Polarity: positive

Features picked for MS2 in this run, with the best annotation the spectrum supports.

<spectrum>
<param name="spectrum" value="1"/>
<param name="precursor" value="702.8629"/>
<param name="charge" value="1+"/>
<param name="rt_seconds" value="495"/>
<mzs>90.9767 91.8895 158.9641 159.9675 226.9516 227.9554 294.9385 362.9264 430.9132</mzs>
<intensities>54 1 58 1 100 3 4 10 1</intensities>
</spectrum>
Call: No annotation.

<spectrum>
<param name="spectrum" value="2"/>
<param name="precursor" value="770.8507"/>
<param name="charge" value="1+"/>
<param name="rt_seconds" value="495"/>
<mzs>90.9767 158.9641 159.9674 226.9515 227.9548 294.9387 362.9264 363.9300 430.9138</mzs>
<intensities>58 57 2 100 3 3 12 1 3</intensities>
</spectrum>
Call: No confident match or formula.

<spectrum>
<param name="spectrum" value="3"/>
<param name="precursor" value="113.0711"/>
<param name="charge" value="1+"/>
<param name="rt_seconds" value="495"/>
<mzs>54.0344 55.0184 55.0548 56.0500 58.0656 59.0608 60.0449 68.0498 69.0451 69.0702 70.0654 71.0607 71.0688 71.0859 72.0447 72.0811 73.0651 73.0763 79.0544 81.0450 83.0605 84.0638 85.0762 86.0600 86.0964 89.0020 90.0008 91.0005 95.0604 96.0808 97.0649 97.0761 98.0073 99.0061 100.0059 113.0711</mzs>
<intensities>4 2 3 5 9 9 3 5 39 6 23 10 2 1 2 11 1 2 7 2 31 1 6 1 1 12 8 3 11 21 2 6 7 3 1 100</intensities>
<ion>"C3H4N+ (loss of C2H5NO)" "C3H3O+ (loss of C2H6N2)" "C4H7+ (loss of CH2N2O)" "C3H6N+ (loss of C2H3NO)" "C3H8N+ (loss of C2HNO)" "C2H7N2+ (loss of C3H2O)" "C2H6NO+ (loss of C3H3N)" "C4H6N+ (loss of CH3NO)" "C3H5N2+ (loss of C2H4O)" "" "C4H8N+ (loss of HNCO)" "C3H7N2+ (loss of C2H2O)" "" "" "C3H6NO+ (loss of C2H3N)" "" "" "" "" "C4H5N2+ (loss of CH4O)" "C4H7N2+ (loss of CH2O)" "" "C4H9N2+ (loss of CO)" "" "" "" "" "" "C5H7N2+ (loss of H2O)" "" "" "" "" "" "" "C5H9N2O+ precursor"</ion>
</spectrum>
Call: The ion is C5H9N2O+.

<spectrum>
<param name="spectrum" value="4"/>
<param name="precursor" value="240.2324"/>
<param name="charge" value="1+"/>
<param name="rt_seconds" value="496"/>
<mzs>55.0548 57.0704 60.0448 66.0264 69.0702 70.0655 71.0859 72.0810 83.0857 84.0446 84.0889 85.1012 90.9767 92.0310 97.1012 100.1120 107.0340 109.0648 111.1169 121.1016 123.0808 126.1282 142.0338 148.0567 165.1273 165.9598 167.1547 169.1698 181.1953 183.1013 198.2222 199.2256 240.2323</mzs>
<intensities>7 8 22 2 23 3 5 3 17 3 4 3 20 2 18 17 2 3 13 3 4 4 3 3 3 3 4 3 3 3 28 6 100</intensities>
<ion>"C4H7+" "C4H9+" "C2H6NO+" "" "C5H9+" "C4H8N+" "C5H11+" "C4H10N+" "C6H11+" "C4H6NO+" "" "C6H13+" "" "" "C7H13+" "C6H14N+" "" "C7H9O+" "C8H15+" "C9H13+" "C8H11O+" "C8H16N+" "" "" "" "" "" "" "C13H25+ (loss of C2H5NO)" "" "C13H28N+ (loss of C2H2O)" "" "C15H30NO+ precursor"</ion>
</spectrum>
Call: The ion is C15H30NO+.

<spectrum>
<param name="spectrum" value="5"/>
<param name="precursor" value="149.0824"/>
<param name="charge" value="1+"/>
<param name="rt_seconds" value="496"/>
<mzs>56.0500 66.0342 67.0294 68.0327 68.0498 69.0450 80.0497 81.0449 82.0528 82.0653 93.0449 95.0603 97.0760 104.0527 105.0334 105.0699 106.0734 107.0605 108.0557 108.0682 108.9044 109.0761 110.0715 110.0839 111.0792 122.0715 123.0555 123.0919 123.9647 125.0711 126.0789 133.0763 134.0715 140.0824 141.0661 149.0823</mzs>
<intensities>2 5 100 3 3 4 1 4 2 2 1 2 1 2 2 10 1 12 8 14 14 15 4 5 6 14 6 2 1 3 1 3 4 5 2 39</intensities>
<ion>"" "C4H4N+ (loss of C3H5N3)" "C3H3N2+ (loss of C4H6N2)" "" "" "" "" "" "" "" "" "" "" "" "" "" "" "C6H7N2+ (loss of CH2N2)" "C5H6N3+ (loss of C2H3N)" "C6H8N2+•" "" "C6H9N2+ (loss of CN2)" "" "" "" "C6H8N3+ (loss of HCN)" "" "" "" "" "" "" "" "" "" "C7H9N4+ precursor"</ion>
</spectrum>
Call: The ion is C7H9N4+.
Structure candidates for C7H8N4 [M+H]+, most likely first: 0.07 (2,6-dimethylpyrimidin-4-yl)cyanamide, Cc1cc(NC#N)nc(C)n1 | 0.04 5,7-dimethyl-[1,2,4]triazolo[1,5-a]pyrimidine, Cc1cc(C)n2ncnc2n1 | 0.89 not listed
